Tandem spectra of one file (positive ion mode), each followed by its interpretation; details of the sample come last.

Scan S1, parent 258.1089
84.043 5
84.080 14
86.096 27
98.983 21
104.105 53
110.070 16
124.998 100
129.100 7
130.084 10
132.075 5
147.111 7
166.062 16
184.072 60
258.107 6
Level 3: C8H20NO6P | [M+H]+ | Glycero-3-phosphocholine or isomer | C[N+](C)(C)CCOP(=O)([O-])OCC(O)CO The isomer LPE O-3:0 (CCCOCC(O)COP(=O)(O)OCCN) fits about as well. Belongs to Lipids and lipid-like molecules > Glycerophospholipids. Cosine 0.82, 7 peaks. Retention 0.3 min.
Assigned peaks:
  m/z 258.107 C8H21NO6P+ precursor
  m/z 184.072 C5H15NO4P+ (loss of C3H6O2)
  m/z 166.062 C5H13NO3P+ (loss of C3H8O3)
  m/z 124.998 C2H6O4P+
  m/z 104.105 C5H14NO+
  m/z 98.983 H4O4P+
  m/z 86.096 C5H12N+

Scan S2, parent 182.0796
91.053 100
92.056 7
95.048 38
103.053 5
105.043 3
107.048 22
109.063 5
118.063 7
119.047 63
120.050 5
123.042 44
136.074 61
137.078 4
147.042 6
Neutral formula C9H11NO3 ([M+H]+); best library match Tyrosine, SMILES NC(Cc1ccc(O)cc1)C(=O)O. Class: Carboxylic acids and derivatives. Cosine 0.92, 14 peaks. Retention 0.4 min.
Assigned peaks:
  m/z 147.042 C9H7O2+ (loss of H2O + NH3)
  m/z 136.074 C8H10NO+ tyrosine immonium
  m/z 123.042 C7H7O2+ (loss of C2H5NO)
  m/z 119.047 C8H7O+ (loss of CH5NO2)
  m/z 118.063 C8H8N+ (loss of CH2O2 + H2O)
  m/z 109.063 C7H9O+ from *Cc1ccc(O)cc1
  m/z 107.048 C7H7O+ hydroxybenzyl
  m/z 103.053 C8H7+ (loss of CH5NO3)
  m/z 95.048 C6H7O+ from *c1ccc(O)cc1
  m/z 91.053 C7H7+ benzyl/tropylium

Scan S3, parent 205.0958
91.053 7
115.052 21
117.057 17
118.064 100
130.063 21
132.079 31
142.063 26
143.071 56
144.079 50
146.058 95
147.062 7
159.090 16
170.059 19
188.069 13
[M+H]+, C11H12N2O2, NC(Cc1c[nH]c2ccccc12)C(=O)O, Tryptophan [level 2] A positional isomer or stereoisomer could give the same spectrum. Class: Indoles and derivatives. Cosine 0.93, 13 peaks. Retention 1.0 min.
Assigned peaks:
  m/z 188.069 C11H10NO2+ (loss of NH3)
  m/z 170.059 C11H8NO+ (loss of H2O + NH3)
  m/z 159.090 C10H11N2+ tryptophan immonium
  m/z 146.058 C9H8NO+ (loss of C2H5NO)
  m/z 144.079 C10H10N+ (loss of CH3NO2)
  m/z 143.071 C10H9N+•
  m/z 142.063 C10H8N+ (loss of CH5NO2)
  m/z 132.079 C9H10N+ from *Cc1c[nH]c2ccccc12
  m/z 130.063 C9H8N+ indolylmethyl (quinolinium)
  m/z 118.064 C8H8N+ from *c1c[nH]c2ccccc12
  m/z 117.057 C8H7N+•
  m/z 115.052 C9H7+ (loss of C2H6N2O2)
  m/z 91.053 C7H7+

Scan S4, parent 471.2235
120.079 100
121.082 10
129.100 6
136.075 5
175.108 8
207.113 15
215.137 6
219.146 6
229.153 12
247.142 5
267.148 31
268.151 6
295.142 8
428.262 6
No confident match or formula. Retention 3.9 min.

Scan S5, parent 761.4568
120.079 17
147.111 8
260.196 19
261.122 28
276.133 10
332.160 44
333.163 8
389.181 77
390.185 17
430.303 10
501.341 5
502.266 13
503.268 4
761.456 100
Not annotated. Retention 4.5 min.

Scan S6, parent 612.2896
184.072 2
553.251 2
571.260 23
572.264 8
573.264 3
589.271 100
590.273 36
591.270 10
No confident match or formula. Retention 5.4 min.

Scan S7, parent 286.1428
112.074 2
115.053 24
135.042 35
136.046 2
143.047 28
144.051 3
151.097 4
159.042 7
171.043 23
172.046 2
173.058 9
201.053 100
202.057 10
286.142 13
Piperine, C17H19NO3, [M+H]+, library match (level 2). SMILES O=C(C=CC=Cc1ccc2c(c1)OCO2)N1CCCCC1. (Alkaloids and derivatives). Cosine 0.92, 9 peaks. Retention 6.0 min.
Assigned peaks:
  m/z 286.142 C17H20NO3+ precursor
  m/z 201.053 C12H9O3+ from *C(=O)C=CC=Cc1ccc2c(c1)OCO2
  m/z 173.058 C11H9O2+ from *C=CC=Cc1ccc2c(c1)OCO2
  m/z 171.043 C11H7O2+
  m/z 159.042 C10H7O2+
  m/z 143.047 C10H7O+
  m/z 135.042 C8H7O2+
  m/z 115.053 C9H7+
  m/z 112.074 C6H10NO+ from *C(=O)N1CCCCC1

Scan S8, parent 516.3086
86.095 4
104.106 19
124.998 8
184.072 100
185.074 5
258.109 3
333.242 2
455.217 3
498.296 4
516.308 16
Level 3: LPC 18:4 | C26H46NO7P | [M+H]+. Retention 6.3 min.
Assigned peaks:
  m/z 516.308 C26H47NO7P+ precursor
  m/z 184.072 C5H15NO4P+
  m/z 124.998 C2H6O4P+
  m/z 104.106 C5H14NO+

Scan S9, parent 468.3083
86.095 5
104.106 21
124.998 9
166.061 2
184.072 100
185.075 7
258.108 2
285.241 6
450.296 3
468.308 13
lysophosphatidylcholine; LPC 14:0; C22H46NO7P; [M+H]+. Retention 6.4 min.
Assigned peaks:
  m/z 468.308 C22H47NO7P+ precursor
  m/z 285.241 C17H33O3+
  m/z 184.072 C5H15NO4P+
  m/z 124.998 C2H6O4P+
  m/z 104.106 C5H14NO+
  m/z 86.095 C5H12N+

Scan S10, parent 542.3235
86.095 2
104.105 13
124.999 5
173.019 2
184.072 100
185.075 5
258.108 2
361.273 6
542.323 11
[M+H]+ of LPC 20:5, C28H48NO7P (rule-based lipid annotation). Retention 6.7 min.
Assigned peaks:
  m/z 542.323 C28H49NO7P+ precursor
  m/z 184.072 C5H15NO4P+
  m/z 124.999 C2H6O4P+
  m/z 104.105 C5H14NO+

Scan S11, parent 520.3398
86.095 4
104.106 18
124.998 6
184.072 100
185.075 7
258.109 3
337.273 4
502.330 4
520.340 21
lysophosphatidylcholine; LPC 18:2; C26H50NO7P; [M+H]+. Retention 6.8 min.
Assigned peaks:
  m/z 520.340 C26H51NO7P+ precursor
  m/z 184.072 C5H15NO4P+
  m/z 124.998 C2H6O4P+
  m/z 104.106 C5H14NO+

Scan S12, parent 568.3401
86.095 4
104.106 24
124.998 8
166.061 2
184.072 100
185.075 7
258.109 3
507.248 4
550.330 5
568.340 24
[M+H]+ of LPC 22:6, C30H50NO7P (rule-based lipid annotation). Retention 6.8 min.
Assigned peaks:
  m/z 568.340 C30H51NO7P+ precursor
  m/z 184.072 C5H15NO4P+
  m/z 124.998 C2H6O4P+
  m/z 104.106 C5H14NO+
  m/z 86.095 C5H12N+

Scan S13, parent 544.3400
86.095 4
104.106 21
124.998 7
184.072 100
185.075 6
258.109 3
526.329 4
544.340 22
Fragments are those of a lysophosphatidylcholine. Mass fits LPC 20:4, C28H50NO7P, as [M+H]+. Retention 6.8 min.
Assigned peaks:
  m/z 544.340 C28H51NO7P+ precursor
  m/z 184.072 C5H15NO4P+
  m/z 124.998 C2H6O4P+
  m/z 104.106 C5H14NO+

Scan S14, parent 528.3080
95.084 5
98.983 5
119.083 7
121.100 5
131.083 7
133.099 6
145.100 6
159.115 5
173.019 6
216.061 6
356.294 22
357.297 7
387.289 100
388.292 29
lysophosphatidylethanolamine; LPE 22:5; C27H46NO7P; [M+H]+. Retention 6.9 min.
Assigned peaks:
  m/z 216.061 C5H15NO6P+
  m/z 173.019 C3H10O6P+
  m/z 159.115 C12H15+
  m/z 145.100 C11H13+
  m/z 121.100 C9H13+
  m/z 119.083 C9H11+
  m/z 98.983 H4O4P+
  m/z 95.084 C7H11+

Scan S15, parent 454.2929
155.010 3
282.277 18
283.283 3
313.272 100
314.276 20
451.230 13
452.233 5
LPE 16:0, C21H44NO7P, [M+H]+; lysophosphatidylethanolamine by its class-specific fragments. Retention 7.0 min.
Assigned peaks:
  m/z 313.272 C19H37O3+
  m/z 282.277 C18H36NO+

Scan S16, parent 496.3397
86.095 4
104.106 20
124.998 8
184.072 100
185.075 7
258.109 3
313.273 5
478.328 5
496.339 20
Level 3: LPC 16:0 | C24H50NO7P | [M+H]+. Retention 7.0 min.
Assigned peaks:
  m/z 496.339 C24H51NO7P+ precursor
  m/z 184.072 C5H15NO4P+
  m/z 124.998 C2H6O4P+
  m/z 104.106 C5H14NO+

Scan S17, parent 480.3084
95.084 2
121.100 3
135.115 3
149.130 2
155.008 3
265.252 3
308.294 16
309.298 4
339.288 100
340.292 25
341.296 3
Level 3: LPE 18:1 | C23H46NO7P | [M+H]+. Retention 7.1 min.
Assigned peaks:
  m/z 339.288 C21H39O3+

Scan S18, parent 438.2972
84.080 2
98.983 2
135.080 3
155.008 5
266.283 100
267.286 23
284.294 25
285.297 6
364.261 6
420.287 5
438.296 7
[M+H]+ of LPE O-16:1, C21H44NO6P; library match, given at the level the spectrum supports. Double-bond position and branching are not determined. Class: ether lysophosphatidylethanolamine. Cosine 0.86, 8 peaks. Retention 7.2 min.
Assigned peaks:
  m/z 438.296 C21H45NO6P+ precursor
  m/z 284.294 C18H38NO+
  m/z 266.283 C18H36N+
  m/z 98.983 H4O4P+
  m/z 84.080 C5H10N+

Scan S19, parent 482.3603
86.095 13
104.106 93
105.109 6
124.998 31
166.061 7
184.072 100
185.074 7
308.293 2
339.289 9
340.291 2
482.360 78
LPC O-16:0, C24H52NO6P, [M+H]+ (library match). Class: ether lysophosphatidylcholine. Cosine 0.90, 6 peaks. Retention 7.2 min.
Assigned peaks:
  m/z 482.360 C24H53NO6P+ precursor
  m/z 184.072 C5H15NO4P+
  m/z 166.061 C5H13NO3P+
  m/z 124.998 C2H6O4P+
  m/z 104.106 C5H14NO+
  m/z 86.095 C5H12N+

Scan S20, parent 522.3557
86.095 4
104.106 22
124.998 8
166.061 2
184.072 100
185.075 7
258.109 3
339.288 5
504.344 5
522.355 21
lysophosphatidylcholine; LPC 18:1; C26H52NO7P; [M+H]+. Retention 7.2 min.
Assigned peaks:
  m/z 522.355 C26H53NO7P+ precursor
  m/z 184.072 C5H15NO4P+
  m/z 124.998 C2H6O4P+
  m/z 104.106 C5H14NO+
  m/z 86.095 C5H12N+

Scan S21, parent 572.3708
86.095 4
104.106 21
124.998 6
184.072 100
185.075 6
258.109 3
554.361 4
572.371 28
[M+H]+ of LPC 22:4, C30H54NO7P (rule-based lipid annotation). Retention 7.3 min.
Assigned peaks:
  m/z 572.371 C30H55NO7P+ precursor
  m/z 184.072 C5H15NO4P+
  m/z 124.998 C2H6O4P+
  m/z 104.106 C5H14NO+

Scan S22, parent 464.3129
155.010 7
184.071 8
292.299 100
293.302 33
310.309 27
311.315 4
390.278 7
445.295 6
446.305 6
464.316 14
Likely formula C23H46NO6P ([M+H]+, ion C23H47NO6P+). Likely class: Glycerophospholipids. (p = 0.99). Retention 7.3 min.
Assigned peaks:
  m/z 310.309 C20H40NO+
  m/z 292.299 C20H38N+
  m/z 184.071 C5H15NO4P+
Chance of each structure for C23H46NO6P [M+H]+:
  14% CCCCCC=CCC=CCCCCCCCCNCCOP(=O)(O)OCC(O)CO (in silico)
  86% something else

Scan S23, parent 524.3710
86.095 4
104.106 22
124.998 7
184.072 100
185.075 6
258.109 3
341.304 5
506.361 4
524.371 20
Fragments are those of a lysophosphatidylcholine. Mass fits LPC 18:0, C26H54NO7P, as [M+H]+. Retention 7.7 min.
Assigned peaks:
  m/z 524.371 C26H55NO7P+ precursor
  m/z 184.072 C5H15NO4P+
  m/z 124.998 C2H6O4P+
  m/z 104.106 C5H14NO+

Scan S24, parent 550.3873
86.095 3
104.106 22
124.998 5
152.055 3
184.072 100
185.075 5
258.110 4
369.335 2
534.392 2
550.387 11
Fragments are those of a lysophosphatidylcholine. Mass fits LPC 20:1, C28H56NO7P, as [M+H]+. Retention 7.8 min.
Assigned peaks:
  m/z 550.387 C28H57NO7P+ precursor
  m/z 184.072 C5H15NO4P+
  m/z 124.998 C2H6O4P+
  m/z 104.106 C5H14NO+

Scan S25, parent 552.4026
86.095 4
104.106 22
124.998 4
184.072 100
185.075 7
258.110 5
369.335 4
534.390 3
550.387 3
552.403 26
Fragments are those of a lysophosphatidylcholine. Mass fits LPC 20:0, C28H58NO7P, as [M+H]+. Retention 7.8 min.
Assigned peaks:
  m/z 552.403 C28H59NO7P+ precursor
  m/z 184.072 C5H15NO4P+
  m/z 124.998 C2H6O4P+
  m/z 104.106 C5H14NO+
  m/z 86.095 C5H12N+

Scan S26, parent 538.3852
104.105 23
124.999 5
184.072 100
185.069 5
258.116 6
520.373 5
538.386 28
Level 3: LPC 19:0 | C27H56NO7P | [M+H]+. Retention 8.0 min.
Assigned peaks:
  m/z 538.386 C27H57NO7P+ precursor
  m/z 520.373 C27H55NO6P+ (loss of H2O)
  m/z 184.072 C5H15NO4P+
  m/z 124.999 C2H6O4P+
  m/z 104.105 C5H14NO+

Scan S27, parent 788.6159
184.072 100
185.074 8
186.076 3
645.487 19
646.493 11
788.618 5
phosphatidylcholine; PC 36:1; C44H86NO8P; [M+H]+. Retention 9.8 min.
Assigned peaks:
  m/z 184.072 C5H15NO4P+

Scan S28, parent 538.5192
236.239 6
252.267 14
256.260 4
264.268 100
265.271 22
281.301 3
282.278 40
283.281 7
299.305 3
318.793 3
Level 3: Cer 18:1;O2/16:0 | C34H67NO3 | [M+H]+. Retention 11.4 min.
Assigned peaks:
  m/z 252.267 C17H34N+

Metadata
Source given for the study: food metagenome
Mass spectrometer: maXis
Study design: A large collection of diverse food and beverage samples analysed by untargeted LC-MS/MS under the Global FoodOmics protocol. The data are used to build a food chemical inventory and molecular family trees (Qemistree). There is no experimental intervention.
Preparation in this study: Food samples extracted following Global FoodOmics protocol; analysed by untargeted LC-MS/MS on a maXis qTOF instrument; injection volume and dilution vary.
Material: usipa (boiled maize flour)
Method: dilution 10x
Dataset: GFOP - subsets - Qemistree
MassIVE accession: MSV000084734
